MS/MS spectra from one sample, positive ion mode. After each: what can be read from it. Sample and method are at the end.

add_spectrum(spectrum=1, precursor_mz=610.3515, charge="1+", mz=np.array([184.0728,332.3237,381.3014,389.2676,431.1761,448.3448,459.2443,478.3219,496.3411,518.2980,518.3250,518.3781,530.2294,530.2903,530.3282,530.3722,610.3503]), intensity=np.array([85.7,4.7,3.0,18.1,15.5,9.4,3.5,3.7,40.4,5.5,6.2,3.4,65.8,6.1,17.7,5.9,100.0]), ion=["C5H15NO4P+","","","C24H37O4+","","C27H46NO4+ loss of C5H7O4P","","","","","C26H49NO7P+ loss of C6H4O","","","C26H45NO8P+ loss of C6H8","","","C32H53NO8P+ precursor"])
-> phosphatidylcholine; PC 24:6; C32H52NO8P; [M+H]+. Eluted at 1.3 min.

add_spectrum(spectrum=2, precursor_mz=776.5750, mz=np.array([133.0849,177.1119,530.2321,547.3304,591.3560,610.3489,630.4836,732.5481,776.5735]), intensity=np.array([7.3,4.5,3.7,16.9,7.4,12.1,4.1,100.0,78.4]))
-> Unknown. Eluted at 1.4 min.

add_spectrum(spectrum=3, precursor_mz=458.3470, charge="1+", mz=np.array([121.0647,133.0848,159.1166,291.2360,314.3410,315.1808,323.2544,341.2668,358.3690,383.2250,383.3168,400.2572,400.3413,441.3184,458.3492]), intensity=np.array([4.0,4.3,8.8,3.0,12.9,12.6,3.8,5.7,25.6,3.6,5.6,3.6,100.0,14.5,22.8]), ion=["C8H9O+","","C12H15+","","C20H44NO+ loss of C5H4O5","C16H27O6+ loss of C9H21N","","C20H37O4+ loss of C5H11NO2","C22H48NO2+ loss of C3O4","","C23H43O4+ loss of C2H5NO2","","C23H46NO4+ loss of C2H2O2","C25H45O6+ loss of NH3","C25H48NO6+ precursor"])
-> Composition C25H48NO6+; not identified further. Eluted at 1.6 min.

add_spectrum(spectrum=4, precursor_mz=512.4161, charge="1+", mz=np.array([89.0608,133.0856,177.1114,221.1375,229.0044,239.1496,283.1750,327.2013,400.3428,435.1685,441.3244,458.3498,477.2180,495.3880,512.4156]), intensity=np.array([4.7,13.8,7.0,1.8,2.0,1.6,1.7,51.7,6.3,4.2,2.4,2.3,2.2,10.3,100.0]), ion=["","C6H13O3+","C8H17O4+","","","","","C14H31O8+ loss of C12H27N","C23H46NO4+ loss of C3H12O4","","","","","C26H55O8+ loss of NH3","C26H58NO8+ precursor"])
-> Ion C26H58NO8+, likely [M+NH4]+ of C26H54O8; structure open. Class: Organooxygen compounds. Eluted at 1.6 min.
Candidates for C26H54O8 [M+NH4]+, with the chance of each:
  18% Dodecylheptaglycol, CCCCCCCCCCCCOCCOCCOCCOCCOCCOCCOCCO
  7% CCCCCCCCCCC(C)OCCOCCOCCOCCOCCOCCOCCO (in silico)
  6% CCCCCCCC(CCCC)OCCOCCOCCOCCOCCOCCOCCO
  69% other

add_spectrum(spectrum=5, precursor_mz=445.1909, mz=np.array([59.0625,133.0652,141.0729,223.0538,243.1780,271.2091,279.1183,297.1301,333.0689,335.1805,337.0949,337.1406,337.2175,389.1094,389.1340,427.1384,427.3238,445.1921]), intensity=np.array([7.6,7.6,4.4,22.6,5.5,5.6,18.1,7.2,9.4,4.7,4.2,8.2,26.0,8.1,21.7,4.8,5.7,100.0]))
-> Unknown. Eluted at 1.6 min.

add_spectrum(spectrum=6, precursor_mz=454.2927, charge="1+", mz=np.array([223.0509,241.0686,271.2130,279.1127,297.1223,313.2724,333.0703,335.1892,337.2156,389.1299,393.2461,427.1173,436.2835,444.3706,445.1927,445.2937,445.3734,454.2970]), intensity=np.array([16.0,4.3,4.3,8.6,4.1,85.8,5.4,4.5,14.7,26.0,4.9,6.4,22.2,62.5,100.0,91.0,14.8,97.7]), ion=["C11H12O3P+","","","","","C19H37O3+ loss of C2H8NO4P","","","C16H34O5P+ loss of C5H11NO2","","","","C21H43NO6P+ loss of H2O","","","","","C21H45NO7P+ precursor"])
-> [M+H]+ of LPE 16:0, C21H44NO7P (rule-based lipid annotation). The spectrum gives chain length, not branching or attachment site. Eluted at 1.6 min.

add_spectrum(spectrum=7, precursor_mz=496.3414, charge="1+", mz=np.array([104.1071,124.9999,184.0732,239.1483,313.2747,407.3368,424.3634,478.3296,496.3401]), intensity=np.array([4.7,1.0,24.5,11.6,1.3,5.9,10.2,8.4,100.0]), ion=["C5H14NO+","C2H6O4P+","C5H15NO4P+","","C19H37O3+ loss of C5H14NO4P","","","C24H49NO6P+ loss of H2O","C24H51NO7P+ precursor"])
-> Fragments are those of a lysophosphatidylcholine. Mass fits LPC 16:0, C24H50NO7P, as [M+H]+. Eluted at 1.7 min.

add_spectrum(spectrum=8, precursor_mz=522.3571, charge="1+", mz=np.array([104.1072,184.0730,496.3408,504.3438,510.3551,515.1672,522.3553]), intensity=np.array([2.4,46.8,7.3,6.0,21.0,6.4,100.0]), ion=["C5H14NO+","C5H15NO4P+","C24H51NO7P+ loss of C2H2","C26H51NO6P+ loss of H2O","","","C26H53NO7P+ precursor"])
-> lysophosphatidylcholine; LPC 18:1; C26H52NO7P; [M+H]+. Eluted at 1.7 min.

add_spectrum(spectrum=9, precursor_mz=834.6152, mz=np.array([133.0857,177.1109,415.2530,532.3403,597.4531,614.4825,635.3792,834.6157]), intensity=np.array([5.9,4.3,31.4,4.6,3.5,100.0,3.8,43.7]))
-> No confident match or formula. Eluted at 1.8 min.

add_spectrum(spectrum=10, precursor_mz=570.4575, charge="1+", mz=np.array([89.0604,133.0860,177.1122,184.0747,221.1393,283.1752,327.2020,371.2291,435.1729,457.1534,491.2334,512.3679,513.2105,513.3654,538.3511,553.4342,570.4590]), intensity=np.array([3.2,9.6,6.0,1.8,1.4,1.3,1.8,36.1,1.4,11.2,1.1,1.8,4.8,1.4,3.0,4.6,100.0]), ion=["C4H9O2+","C6H13O3+","C8H17O4+","","","","C14H31O8+","C16H35O9+ loss of C13H29N","","","","","","","","C29H61O9+ loss of NH3","C29H64NO9+ precursor"])
-> Ion C29H64NO9+, likely [M+NH4]+ of C29H60O9; structure open. Eluted at 1.8 min.
Candidates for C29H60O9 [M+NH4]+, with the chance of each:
  23% CCCCCCCCCCCC(C)OCCOCCOCCOCCOCCOCCOCCOCCO
  6% CCCCCCCCCCCCCOCCOCCOCCOCCOCCOCCOCCOCCO
  3% CCCCCCC(CCCCCC)OCCOCCOCCOCCOCCOCCOCCOCCO (in silico)
  68% other

add_spectrum(spectrum=11, precursor_mz=658.5116, charge="1+", mz=np.array([89.0600,133.0853,177.1113,221.1381,265.1640,371.2294,415.2529,459.2803,492.2773,548.3021,575.4149,589.3264,591.3873,608.3253,641.4833,656.4112,658.5094]), intensity=np.array([1.8,6.3,4.4,1.3,0.7,0.8,1.1,23.4,0.9,3.0,2.6,1.3,8.7,11.5,3.0,0.8,100.0]), ion=["C4H9O2+","C6H13O3+","C8H17O4+","C10H21O5+","","","C18H39O10+","C20H43O11+ loss of C13H29N","","","","","","","C33H69O11+ loss of NH3","","C33H72NO11+ precursor"])
-> Ion C33H72NO11+, likely [M+NH4]+ of C33H68O11; structure open. Eluted at 1.9 min.
Candidates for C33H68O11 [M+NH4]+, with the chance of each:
  13% CCCCCCCCCCCC(C)OCCOCCOCCOCCOCCOCCOCCOCCOCCOCCO
  7% C13-Alcohol-10-ethoxylate, CCCCCCCCCCCCCOCCOCCOCCOCCOCCOCCOCCOCCOCCOCCO
  80% other

add_spectrum(spectrum=12, precursor_mz=438.2979, charge="1+", mz=np.array([133.0859,155.0096,239.1490,266.2848,284.2944,337.2053,364.2625,395.2575,403.3239,420.2908,421.3522,438.2983]), intensity=np.array([1.9,1.2,7.1,27.8,14.3,1.0,3.1,1.3,1.0,12.9,5.7,100.0]), ion=["","C3H8O5P+","","C18H36N+ loss of C3H9O6P","C18H38NO+ loss of C3H7O5P","","C18H39NO4P+ loss of C3H6O2","C19H40O6P+ loss of C2H5N","","","","C21H45NO6P+ precursor"])
-> Lipid LPE O-16:1 (C21H44NO6P, [M+H]+); chains and positions are not fixed. Eluted at 1.9 min.

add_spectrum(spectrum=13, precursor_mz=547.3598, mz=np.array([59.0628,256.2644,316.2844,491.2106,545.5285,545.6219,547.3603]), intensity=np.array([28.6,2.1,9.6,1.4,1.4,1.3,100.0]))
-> Not annotated. Eluted at 2.0 min.

add_spectrum(spectrum=14, precursor_mz=482.4056, charge="1+", mz=np.array([89.0609,133.0860,177.1122,195.1221,239.1491,283.1757,465.3793,482.4053]), intensity=np.array([8.0,17.2,10.9,2.5,3.1,77.2,25.9,100.0]), ion=["","","","","C10H23O6+","C12H27O7+ loss of C13H29N","C25H53O7+ loss of NH3","C25H56NO7+ precursor"])
-> Ion C25H56NO7+, likely [M+NH4]+ of C25H52O7; structure open. Class: Organooxygen compounds. Eluted at 2.0 min.
Candidates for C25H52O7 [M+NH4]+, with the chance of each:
  22% CCCCCCCCCCCCCOCCOCCOCCOCCOCCOCCO
  10% CCCCCCCCCCCC(C)OCCOCCOCCOCCOCCOCCO (in silico)
  68% other

add_spectrum(spectrum=15, precursor_mz=394.3535, charge="1+", mz=np.array([89.0607,133.0861,151.0970,177.1120,195.1229,377.3268,394.3534]), intensity=np.array([12.8,17.9,4.5,6.0,100.0,59.3,36.9]), ion=["","","C6H15O4+","","C8H19O5+ loss of C13H29N","C21H45O5+ loss of NH3","C21H48NO5+ precursor"])
-> Ion C21H48NO5+, likely [M+NH4]+ of C21H44O5; structure open. Class: Organooxygen compounds. Eluted at 2.2 min.
Candidates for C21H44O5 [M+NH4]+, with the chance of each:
  26% 2-[2-[2-(2-tridecoxyethoxy)ethoxy]ethoxy]ethanol, CCCCCCCCCCCCCOCCOCCOCCOCCO
  3% 2-[2-[2-[2-(11-methyldodecoxy)ethoxy]ethoxy]ethoxy]ethanol, CC(C)CCCCCCCCCCOCCOCCOCCOCCO
  71% other

add_spectrum(spectrum=16, precursor_mz=438.3797, charge="1+", mz=np.array([89.0608,133.0856,177.1123,195.1226,239.1486,313.2054,314.2094,332.2188,377.3252,394.3537,397.1992,421.3523,438.3792]), intensity=np.array([8.7,24.1,7.3,15.3,100.0,3.2,7.4,4.1,22.9,11.7,4.7,57.0,86.9]), ion=["","","","C8H19O5+","C10H23O6+ loss of C13H29N","","","","C21H45O5+ loss of C2H7NO","","","C23H49O6+ loss of NH3","C23H52NO6+ precursor"])
-> Ion C23H52NO6+, likely [M+NH4]+ of C23H48O6; structure open. Class: Organooxygen compounds. Eluted at 2.2 min.
Candidates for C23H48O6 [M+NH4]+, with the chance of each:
  20% 2-[2-[2-[2-(2-tridecoxyethoxy)ethoxy]ethoxy]ethoxy]ethanol, CCCCCCCCCCCCCOCCOCCOCCOCCOCCO
  8% CCCCCCCCCCCC(C)OCCOCCOCCOCCOCCO (in silico)
  3% CC(C)CC(C)CCCC(C)CCOCCOCCOCCOCCOCCO
  69% other

add_spectrum(spectrum=17, precursor_mz=350.3262, charge="1+", mz=np.array([89.0605,133.0856,149.0232,151.0962,301.1420,301.2124,313.2101,333.2992,350.3264]), intensity=np.array([14.5,7.3,4.1,100.0,33.4,25.8,3.5,24.8,16.7]), ion=["","","","C6H15O4+ loss of C13H29N","","","","C19H41O4+ loss of NH3","C19H44NO4+ precursor"])
-> Ion C19H44NO4+, likely [M+NH4]+ of C19H40O4; structure open. Class: Organooxygen compounds. Eluted at 2.2 min.
Candidates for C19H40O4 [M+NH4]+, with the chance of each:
  50% 2-[2-(2-tridecoxyethoxy)ethoxy]ethanol, CCCCCCCCCCCCCOCCOCCOCCO
  50% other

add_spectrum(spectrum=18, precursor_mz=496.4224, charge="1+", mz=np.array([89.0599,133.0855,177.1114,239.1490,283.1752,383.3301,433.2746,479.3946,492.3455,496.4209]), intensity=np.array([6.4,14.2,8.6,2.1,66.5,2.3,2.7,19.0,44.4,100.0]), ion=["","","","","C12H27O7+","","","C26H55O7+ loss of NH3","","C26H58NO7+ precursor"])
-> Ion C26H58NO7+, likely [M+NH4]+ of C26H54O7; structure open. Class: Organooxygen compounds. Eluted at 2.4 min.
Candidates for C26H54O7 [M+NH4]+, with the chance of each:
  30% 3,6,9,12,15,18-Hexaoxadotriacontan-1-ol, CCCCCCCCCCCCCCOCCOCCOCCOCCOCCOCCO
  7% CCCCCCCCCCCCC(C)OCCOCCOCCOCCOCCOCCO (in silico)
  63% other

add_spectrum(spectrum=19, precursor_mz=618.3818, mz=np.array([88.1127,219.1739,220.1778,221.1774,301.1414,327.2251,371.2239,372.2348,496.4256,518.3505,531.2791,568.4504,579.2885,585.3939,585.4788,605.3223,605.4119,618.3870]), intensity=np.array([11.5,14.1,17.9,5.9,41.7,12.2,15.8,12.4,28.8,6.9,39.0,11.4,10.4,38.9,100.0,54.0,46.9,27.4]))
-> Not annotated. Eluted at 2.4 min.

add_spectrum(spectrum=20, precursor_mz=452.3950, charge="1+", mz=np.array([89.0605,133.0859,177.1116,239.1490,430.3875,435.3689,452.3954]), intensity=np.array([9.9,23.1,6.1,100.0,3.0,38.1,84.9]), ion=["","","","C10H23O6+","","C24H51O6+ loss of NH3","C24H54NO6+ precursor"])
-> Ion C24H54NO6+, likely [M+NH4]+ of C24H50O6; structure open. Class: Organooxygen compounds. Eluted at 2.5 min.
Candidates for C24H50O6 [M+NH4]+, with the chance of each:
  43% CCCCCCCCCCCCCCOCCOCCOCCOCCOCCO
  5% CCCCCCCCCCCCC(C)OCCOCCOCCOCCOCCO (in silico)
  52% other

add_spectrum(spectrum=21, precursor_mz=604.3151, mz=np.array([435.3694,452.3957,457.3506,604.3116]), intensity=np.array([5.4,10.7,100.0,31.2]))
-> Not annotated. Eluted at 2.5 min.

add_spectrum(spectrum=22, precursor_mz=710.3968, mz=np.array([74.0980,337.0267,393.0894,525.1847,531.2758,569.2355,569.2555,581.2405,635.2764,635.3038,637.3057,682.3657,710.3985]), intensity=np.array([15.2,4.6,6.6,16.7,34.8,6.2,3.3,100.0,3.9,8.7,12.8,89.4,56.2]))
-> Not annotated. Eluted at 2.6 min.

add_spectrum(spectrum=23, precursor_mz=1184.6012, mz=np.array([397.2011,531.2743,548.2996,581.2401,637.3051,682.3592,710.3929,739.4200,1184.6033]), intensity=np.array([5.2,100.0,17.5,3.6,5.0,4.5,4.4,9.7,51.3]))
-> Unknown. Eluted at 2.6 min.

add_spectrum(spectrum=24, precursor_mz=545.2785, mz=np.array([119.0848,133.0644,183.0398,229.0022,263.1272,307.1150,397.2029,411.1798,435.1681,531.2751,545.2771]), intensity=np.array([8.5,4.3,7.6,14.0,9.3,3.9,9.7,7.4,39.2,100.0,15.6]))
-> Unknown. Eluted at 3.0 min.

add_spectrum(spectrum=25, precursor_mz=244.1909, charge="1+", mz=np.array([55.0558,79.0568,81.0696,83.0826,95.0823,121.1006,128.1079,131.0865,142.0377,149.1337,161.0629,163.1478,173.1320,179.0753,181.1584,184.0804,226.1803,244.1913]), intensity=np.array([12.3,12.3,15.9,11.1,24.7,36.1,10.1,24.6,11.1,9.9,12.3,37.3,27.0,10.3,14.2,9.9,100.0,27.9]), ion=["","","C6H9+ loss of C7H17NO3","","","C9H13+ loss of C4H13NO3","C7H14NO+ loss of C6H12O2","","","","","C12H19+ loss of CH7NO3","C13H17+ loss of H9NO3","","C12H21O+ loss of CH5NO2","","C13H24NO2+ loss of H2O","C13H26NO3+ precursor"])
-> Ion C13H26NO3+, likely [M+H]+ of C13H25NO3; structure open. Eluted at 3.0 min.
Candidates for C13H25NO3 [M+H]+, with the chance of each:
  43% N-Undecanoylglycine, CCCCCCCCCCC(=O)NCC(=O)O
  57% other

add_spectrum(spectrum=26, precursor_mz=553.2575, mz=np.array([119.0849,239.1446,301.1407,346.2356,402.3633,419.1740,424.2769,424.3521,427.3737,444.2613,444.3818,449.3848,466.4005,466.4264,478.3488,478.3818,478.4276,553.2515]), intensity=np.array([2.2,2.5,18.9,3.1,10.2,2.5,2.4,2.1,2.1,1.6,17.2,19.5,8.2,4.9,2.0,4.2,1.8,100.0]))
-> No annotation. Eluted at 3.1 min.

add_spectrum(spectrum=27, precursor_mz=478.3903, charge="1+", mz=np.array([88.1128,381.3013,383.3339,423.3445,478.3930]), intensity=np.array([100.0,11.3,9.4,35.5,21.8]), ion=["C5H14N+","C23H41O4+ loss of C6H11N","","C26H47O4+ loss of C3H5N","C29H52NO4+ precursor"])
-> Composition C29H52NO4+; not identified further. Class: Steroids and steroid derivatives. Eluted at 3.6 min.

add_spectrum(spectrum=28, precursor_mz=376.3424, charge="1+", mz=np.array([57.0727,71.0853,133.0641,256.2664,267.2685,285.2771,298.3107,301.1416,312.3249,341.3045,342.0890,352.1993,352.2467,352.3631,359.2098,359.3172,359.3766,376.3404]), intensity=np.array([6.3,3.2,3.4,5.6,20.4,5.0,42.6,70.0,20.8,100.0,4.4,4.3,4.9,4.0,14.2,44.9,13.9,9.1]), ion=["","","","","C18H35O+ loss of C3H11NO3","C18H37O2+ loss of C3H9NO2","C19H40NO+ loss of C2H6O3","","C20H42NO+ loss of CH2O2 + H2O","C21H41O3+ loss of H2O + NH3","","","","","","C21H43O4+ loss of NH3","","C21H46NO4+ precursor"])
-> Composition C21H46NO4+; not identified further. Class: Glycerolipids. Eluted at 3.7 min.

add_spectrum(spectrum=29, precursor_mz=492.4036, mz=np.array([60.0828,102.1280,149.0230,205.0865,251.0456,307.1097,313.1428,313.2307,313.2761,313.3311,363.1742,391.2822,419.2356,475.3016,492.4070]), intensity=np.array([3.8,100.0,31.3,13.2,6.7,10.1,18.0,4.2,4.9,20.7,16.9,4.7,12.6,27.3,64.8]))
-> Not annotated. Eluted at 4.1 min.

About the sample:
Organism or sample type: Mus musculus
Sample: material: retinal tissue; time: 1 year old; genotype: Abca1/Abcg1 double knockout, cone specific
Project: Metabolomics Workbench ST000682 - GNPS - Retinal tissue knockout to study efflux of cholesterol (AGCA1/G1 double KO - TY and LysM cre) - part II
Tags: Metabolomics Workbench, ST000682, MS analysis
MassIVE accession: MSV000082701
